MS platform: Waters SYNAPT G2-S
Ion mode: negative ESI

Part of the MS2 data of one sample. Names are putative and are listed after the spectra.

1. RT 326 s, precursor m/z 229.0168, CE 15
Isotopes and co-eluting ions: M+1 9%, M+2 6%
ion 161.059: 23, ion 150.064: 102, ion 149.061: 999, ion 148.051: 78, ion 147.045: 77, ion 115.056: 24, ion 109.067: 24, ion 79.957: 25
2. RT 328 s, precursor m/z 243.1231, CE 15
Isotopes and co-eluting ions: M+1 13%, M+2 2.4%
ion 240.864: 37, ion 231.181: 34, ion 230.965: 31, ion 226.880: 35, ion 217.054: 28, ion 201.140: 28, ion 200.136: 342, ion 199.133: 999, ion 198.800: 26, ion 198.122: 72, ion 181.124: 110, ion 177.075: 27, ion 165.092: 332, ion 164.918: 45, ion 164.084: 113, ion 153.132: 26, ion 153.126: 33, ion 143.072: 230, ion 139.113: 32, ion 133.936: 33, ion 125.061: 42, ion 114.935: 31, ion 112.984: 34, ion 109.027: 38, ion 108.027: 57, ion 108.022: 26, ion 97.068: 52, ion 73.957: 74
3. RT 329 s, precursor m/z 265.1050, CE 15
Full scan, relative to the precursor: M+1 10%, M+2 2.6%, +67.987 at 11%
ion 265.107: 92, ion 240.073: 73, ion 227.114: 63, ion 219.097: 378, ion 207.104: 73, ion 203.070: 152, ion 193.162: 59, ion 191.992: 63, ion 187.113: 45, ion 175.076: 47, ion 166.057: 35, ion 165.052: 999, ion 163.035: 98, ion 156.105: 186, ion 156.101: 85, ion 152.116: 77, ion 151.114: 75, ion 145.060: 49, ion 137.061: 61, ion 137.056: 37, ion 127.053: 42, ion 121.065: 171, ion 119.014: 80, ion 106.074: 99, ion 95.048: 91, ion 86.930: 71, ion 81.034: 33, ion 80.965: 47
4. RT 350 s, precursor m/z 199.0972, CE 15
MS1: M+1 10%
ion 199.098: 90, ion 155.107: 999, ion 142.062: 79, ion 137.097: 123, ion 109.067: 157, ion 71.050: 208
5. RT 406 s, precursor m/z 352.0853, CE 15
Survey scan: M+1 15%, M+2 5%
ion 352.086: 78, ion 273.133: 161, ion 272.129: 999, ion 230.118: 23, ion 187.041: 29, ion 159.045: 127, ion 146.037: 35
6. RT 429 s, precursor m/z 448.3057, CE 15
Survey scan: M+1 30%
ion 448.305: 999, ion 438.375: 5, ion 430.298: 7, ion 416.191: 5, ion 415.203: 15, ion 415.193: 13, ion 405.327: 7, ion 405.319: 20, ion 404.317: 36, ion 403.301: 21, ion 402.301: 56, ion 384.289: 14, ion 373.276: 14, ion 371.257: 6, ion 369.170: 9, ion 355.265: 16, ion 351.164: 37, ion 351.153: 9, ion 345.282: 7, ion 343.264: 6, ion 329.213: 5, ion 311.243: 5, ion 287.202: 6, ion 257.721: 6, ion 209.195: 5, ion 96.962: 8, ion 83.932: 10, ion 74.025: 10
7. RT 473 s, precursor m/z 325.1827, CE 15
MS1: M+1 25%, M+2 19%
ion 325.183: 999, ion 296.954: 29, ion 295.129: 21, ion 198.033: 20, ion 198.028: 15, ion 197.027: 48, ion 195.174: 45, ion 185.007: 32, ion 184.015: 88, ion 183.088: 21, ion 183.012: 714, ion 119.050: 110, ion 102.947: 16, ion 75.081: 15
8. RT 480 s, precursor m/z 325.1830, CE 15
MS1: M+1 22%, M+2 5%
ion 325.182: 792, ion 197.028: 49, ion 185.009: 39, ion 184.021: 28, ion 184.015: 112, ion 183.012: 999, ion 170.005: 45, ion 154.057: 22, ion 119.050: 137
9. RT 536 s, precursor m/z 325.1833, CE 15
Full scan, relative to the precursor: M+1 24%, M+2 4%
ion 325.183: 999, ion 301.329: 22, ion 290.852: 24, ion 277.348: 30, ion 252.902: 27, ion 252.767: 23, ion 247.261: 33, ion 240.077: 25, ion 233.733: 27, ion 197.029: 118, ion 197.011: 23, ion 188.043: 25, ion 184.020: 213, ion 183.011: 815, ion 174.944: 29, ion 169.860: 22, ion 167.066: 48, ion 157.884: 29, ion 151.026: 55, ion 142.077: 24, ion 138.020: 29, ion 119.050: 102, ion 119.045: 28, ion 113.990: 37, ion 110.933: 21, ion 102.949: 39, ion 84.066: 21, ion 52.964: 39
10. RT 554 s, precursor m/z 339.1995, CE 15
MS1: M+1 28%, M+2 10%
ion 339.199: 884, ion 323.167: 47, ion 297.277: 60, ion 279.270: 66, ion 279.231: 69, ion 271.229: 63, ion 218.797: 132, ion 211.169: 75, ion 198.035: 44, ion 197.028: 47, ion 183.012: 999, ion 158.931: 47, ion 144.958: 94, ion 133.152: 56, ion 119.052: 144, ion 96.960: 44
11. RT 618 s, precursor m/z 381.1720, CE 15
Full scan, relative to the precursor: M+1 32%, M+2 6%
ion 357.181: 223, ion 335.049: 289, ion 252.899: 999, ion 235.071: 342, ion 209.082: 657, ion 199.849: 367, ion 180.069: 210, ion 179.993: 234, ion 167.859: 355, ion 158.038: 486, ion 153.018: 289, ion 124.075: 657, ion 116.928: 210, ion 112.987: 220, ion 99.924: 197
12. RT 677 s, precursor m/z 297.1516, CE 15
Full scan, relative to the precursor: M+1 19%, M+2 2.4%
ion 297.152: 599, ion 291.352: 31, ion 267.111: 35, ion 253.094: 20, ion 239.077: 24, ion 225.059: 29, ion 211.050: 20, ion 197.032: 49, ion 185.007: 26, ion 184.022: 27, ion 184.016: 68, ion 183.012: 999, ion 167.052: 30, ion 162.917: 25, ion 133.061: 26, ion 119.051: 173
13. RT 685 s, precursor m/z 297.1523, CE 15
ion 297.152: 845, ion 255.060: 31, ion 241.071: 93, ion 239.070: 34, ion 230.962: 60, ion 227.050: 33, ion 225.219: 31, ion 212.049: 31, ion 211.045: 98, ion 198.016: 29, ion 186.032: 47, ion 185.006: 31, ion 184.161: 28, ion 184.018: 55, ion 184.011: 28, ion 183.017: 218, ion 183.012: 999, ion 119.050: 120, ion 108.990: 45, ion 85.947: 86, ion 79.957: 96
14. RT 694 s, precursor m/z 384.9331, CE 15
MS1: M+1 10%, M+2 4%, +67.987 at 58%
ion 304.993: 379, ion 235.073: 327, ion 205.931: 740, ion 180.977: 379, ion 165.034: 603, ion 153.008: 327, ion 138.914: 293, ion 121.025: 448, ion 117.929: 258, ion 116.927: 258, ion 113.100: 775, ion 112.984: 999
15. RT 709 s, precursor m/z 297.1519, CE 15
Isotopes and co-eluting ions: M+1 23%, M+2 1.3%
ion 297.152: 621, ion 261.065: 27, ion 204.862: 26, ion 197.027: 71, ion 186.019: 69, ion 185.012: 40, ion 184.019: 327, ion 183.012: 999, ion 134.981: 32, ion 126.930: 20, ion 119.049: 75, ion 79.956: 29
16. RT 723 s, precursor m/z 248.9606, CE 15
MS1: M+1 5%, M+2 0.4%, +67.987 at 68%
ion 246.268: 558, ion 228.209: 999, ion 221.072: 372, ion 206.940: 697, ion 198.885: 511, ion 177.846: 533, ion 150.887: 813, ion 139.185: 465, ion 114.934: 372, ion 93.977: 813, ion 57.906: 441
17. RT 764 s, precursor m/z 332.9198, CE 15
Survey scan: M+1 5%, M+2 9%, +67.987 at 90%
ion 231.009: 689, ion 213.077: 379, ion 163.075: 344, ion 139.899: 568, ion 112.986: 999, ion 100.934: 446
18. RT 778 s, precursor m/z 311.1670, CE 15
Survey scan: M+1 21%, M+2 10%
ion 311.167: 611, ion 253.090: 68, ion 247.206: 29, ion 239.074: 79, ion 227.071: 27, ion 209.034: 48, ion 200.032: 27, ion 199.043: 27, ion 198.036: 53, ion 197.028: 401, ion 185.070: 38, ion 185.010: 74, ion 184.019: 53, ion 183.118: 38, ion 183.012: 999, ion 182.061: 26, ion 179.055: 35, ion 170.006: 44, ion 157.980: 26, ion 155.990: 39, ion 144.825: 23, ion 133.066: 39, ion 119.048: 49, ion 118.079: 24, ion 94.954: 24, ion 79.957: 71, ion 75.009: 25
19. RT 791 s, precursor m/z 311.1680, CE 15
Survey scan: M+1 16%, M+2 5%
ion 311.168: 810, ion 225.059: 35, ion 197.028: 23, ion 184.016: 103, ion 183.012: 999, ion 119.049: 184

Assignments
1 (229.0168): Ion C9H9O5S-, likely [M-H]- of C9H10O5S; structure open. Class: Organic sulfuric acids and derivatives.
Ranked candidates for C9H10O5S [M-H]-: [2-hydroxy-5-(prop-2-en-1-yl)phenyl]oxidanesulfonic acid, C=CCc1ccc(O)c(OS(=O)(=O)O)c1: 14%; 4-allylpyrocatechol sulfate, C=CCc1ccc(OS(=O)(=O)O)c(O)c1: 7%; something else: 79%
Fragment ions: 147.045 C9H7O2-; 149.061 C9H9O2-
2 (243.1231): The ion is C12H19O5-.
Fragment ions: 125.061 C7H9O2-; 143.072 C7H11O3-; 165.092 C10H13O2-; 181.124 C11H17O2-; 199.133 C11H19O3-
3 (265.1050): The ion is C12H18NaO5-. Another ion of the same compound would help confirm this.
Fragment ions: 95.048 C4H8NaO-; 137.061 C8H9O2-; 151.114 C10H15O-; 165.052 C7H10NaO3-; 207.104 C12H15O3-; 265.107 C12H18NaO5- (precursor)
4 (199.0972): Ion C10H15O4-, likely [M-H]- of C10H16O4; structure open.
Ranked candidates for C10H16O4 [M-H]-: 2,7-dimethyloct-4-enedioic acid, CC(CC=CCC(C)C(=O)O)C(=O)O: 42%; something else: 58%
Fragment ions: 71.050 C4H7O-; 109.067 C7H9O-; 137.097 C9H13O-; 155.107 C9H15O2-; 199.098 C10H15O4- (precursor)
5 (352.0853): Ion C16H18NO6S-, likely [M-H]- of C16H19NO6S; structure open.
Fragment ions: 159.045 C10H7O2-; 272.129 C16H18NO3-; 352.086 C16H18NO6S- (precursor)
6 (448.3057): The ion is C26H42NO5-.
Fragment ions: 74.025 C2H4NO2-; 287.202 C19H27O2-; 329.213 C21H29O3-; 343.264 C23H35O2-; 345.282 C23H37O2-; 355.265 C24H35O2-; 371.257 C24H35O3-; 373.276 C24H37O3-; 402.301 C25H40NO3-; 404.317 C25H42NO3-; 430.298 C26H40NO4-; 448.305 C26H42NO5- (precursor)
7 (325.1827): Ion C18H29O3S-, likely [M-H]- of C18H30O3S; structure open. Class: Benzene and substituted derivatives.
Ranked candidates for C18H30O3S [M-H]-: 4-dodecan-6-ylbenzenesulfonic acid, CCCCCCC(CCCCC)c1ccc(S(=O)(=O)O)cc1: 24%; 4-dodecan-3-ylbenzenesulfonic acid, CCCCCCCCCC(CC)c1ccc(S(=O)(=O)O)cc1: 13%; 4-dodecan-5-ylbenzenesulfonic acid, CCCCCCCC(CCCC)c1ccc(S(=O)(=O)O)cc1: 11%; Dodecylbenzenesulfonic acid, CCCCCCCCCCCCc1ccc(S(=O)(=O)O)cc1: 5%; 4-dodecan-4-ylbenzenesulfonic acid, CCCCCCCCC(CCC)c1ccc(S(=O)(=O)O)cc1: 4%; something else: 43%
Fragment ions: 119.050 C8H7O-; 183.012 C8H7O3S-; 195.174 C13H23O-; 197.027 C9H9O3S-; 325.183 C18H29O3S- (precursor)
8 (325.1830): Ion C18H29O3S-, likely [M-H]- of C18H30O3S; structure open. Class: Benzene and substituted derivatives.
Ranked candidates for C18H30O3S [M-H]-: 4-dodecan-6-ylbenzenesulfonic acid, CCCCCCC(CCCCC)c1ccc(S(=O)(=O)O)cc1: 24%; 4-dodecan-3-ylbenzenesulfonic acid, CCCCCCCCCC(CC)c1ccc(S(=O)(=O)O)cc1: 13%; 4-dodecan-5-ylbenzenesulfonic acid, CCCCCCCC(CCCC)c1ccc(S(=O)(=O)O)cc1: 11%; Dodecylbenzenesulfonic acid, CCCCCCCCCCCCc1ccc(S(=O)(=O)O)cc1: 5%; 4-dodecan-4-ylbenzenesulfonic acid, CCCCCCCCC(CCC)c1ccc(S(=O)(=O)O)cc1: 4%; something else: 43%
Fragment ions: 119.050 C8H7O-; 183.012 C8H7O3S-; 197.028 C9H9O3S-; 325.182 C18H29O3S- (precursor)
9 (325.1833): Ion C18H29O3S-, likely [M-H]- of C18H30O3S; structure open. Class: Benzene and substituted derivatives.
Ranked candidates for C18H30O3S [M-H]-: Dodecylbenzenesulfonic acid, CCCCCCCCCCCCc1ccc(S(=O)(=O)O)cc1: 30%; 4-dodecan-3-ylbenzenesulfonic acid, CCCCCCCCCC(CC)c1ccc(S(=O)(=O)O)cc1: 14%; something else: 56%
Fragment ions: 119.050 C8H7O-; 183.011 C8H7O3S-; 197.029 C9H9O3S-; 325.183 C18H29O3S- (precursor)
10 (339.1995): Ion C19H31O3S-, likely [M-H]- of C19H32O3S; structure open.
Ranked candidates for C19H32O3S [M-H]-: 4-tridecylbenzenesulfonic acid, CCCCCCCCCCCCCc1ccc(S(=O)(=O)O)cc1: 35%; 4-(5-methyldodecan-3-yl)benzenesulfonic acid, CCCCCCCC(C)CC(CC)c1ccc(S(=O)(=O)O)cc1: 4%; 4-tridecan-3-ylbenzenesulfonic acid, CCCCCCCCCCC(CC)c1ccc(S(=O)(=O)O)cc1: 3%; something else: 58%
Fragment ions: 183.012 C8H7O3S-; 197.028 C9H9O3S-; 211.169 C13H23O2-; 279.231 C18H31O2-; 323.167 C18H27O3S-; 339.199 C19H31O3S- (precursor)
11 (381.1720): Not annotated.
12 (297.1516): Ion C16H25O3S-, likely [M-H]- of C16H26O3S; structure open. Class: Benzene and substituted derivatives.
Ranked candidates for C16H26O3S [M-H]-: 4-decan-3-ylbenzenesulfonic acid, CCCCCCCC(CC)c1ccc(S(=O)(=O)O)cc1: 18%; 4-decan-2-ylbenzenesulfonic acid, CCCCCCCCC(C)c1ccc(S(=O)(=O)O)cc1: 7%; 4-decylbenzenesulfonic acid, CCCCCCCCCCc1ccc(S(=O)(=O)O)cc1: 5%; 4-decan-5-ylbenzenesulfonic acid, CCCCCC(CCCC)c1ccc(S(=O)(=O)O)cc1: 4%; C10-LAS, CCCCCCC(CCC)c1ccc(S(=O)(=O)O)cc1: 4%; something else: 62%
Fragment ions: 119.051 C8H7O-; 183.012 C8H7O3S-; 297.152 C16H25O3S- (precursor)
13 (297.1523): Ion C16H25O3S-, likely [M-H]- of C16H26O3S; structure open.
Ranked candidates for C16H26O3S [M-H]-: C10-LAS, CCCCCCC(CCC)c1ccc(S(=O)(=O)O)cc1: 6%; 4-decan-5-ylbenzenesulfonic acid, CCCCCC(CCCC)c1ccc(S(=O)(=O)O)cc1: 5%; 4-decan-3-ylbenzenesulfonic acid, CCCCCCCC(CC)c1ccc(S(=O)(=O)O)cc1: 4%; something else: 85%
Fragment ions: 119.050 C8H7O-; 183.012 C8H7O3S-; 211.045 C10H11O3S-; 297.152 C16H25O3S- (precursor)
14 (384.9331): No confident match or formula.
15 (297.1519): Ion C16H25O3S-, likely [M-H]- of C16H26O3S; structure open.
Fragment ions: 119.049 C8H7O-; 183.012 C8H7O3S-; 197.027 C9H9O3S-; 297.152 C16H25O3S- (precursor)
16 (248.9606): Unassigned.
17 (332.9198): No confident match or formula.
18 (311.1670): Ion C17H27O3S-, likely [M-H]- of C17H28O3S; structure open.
Ranked candidates for C17H28O3S [M-H]-: 4-undecan-3-ylbenzenesulfonic acid, CCCCCCCCC(CC)c1ccc(S(=O)(=O)O)cc1: 13%; 4-undecan-6-ylbenzenesulfonic acid, CCCCCC(CCCCC)c1ccc(S(=O)(=O)O)cc1: 11%; C11-LAS, CCCCCCC(CCCC)c1ccc(S(=O)(=O)O)cc1: 7%; 4-undecan-2-ylbenzenesulfonic acid, CCCCCCCCCC(C)c1ccc(S(=O)(=O)O)cc1: 7%; something else: 62%
Fragment ions: 183.012 C8H7O3S-; 197.028 C9H9O3S-; 239.074 C12H15O3S-; 253.090 C13H17O3S-; 311.167 C17H27O3S- (precursor)
19 (311.1680): Ion C17H27O3S-, likely [M-H]- of C17H28O3S; structure open. Class: Benzene and substituted derivatives.
Ranked candidates for C17H28O3S [M-H]-: 4-undecan-3-ylbenzenesulfonic acid, CCCCCCCCC(CC)c1ccc(S(=O)(=O)O)cc1: 13%; 4-undecan-6-ylbenzenesulfonic acid, CCCCCC(CCCCC)c1ccc(S(=O)(=O)O)cc1: 11%; C11-LAS, CCCCCCC(CCCC)c1ccc(S(=O)(=O)O)cc1: 7%; 4-undecan-2-ylbenzenesulfonic acid, CCCCCCCCCC(C)c1ccc(S(=O)(=O)O)cc1: 7%; something else: 62%
Fragment ions: 119.049 C8H7O-; 183.012 C8H7O3S-; 311.168 C17H27O3S- (precursor)
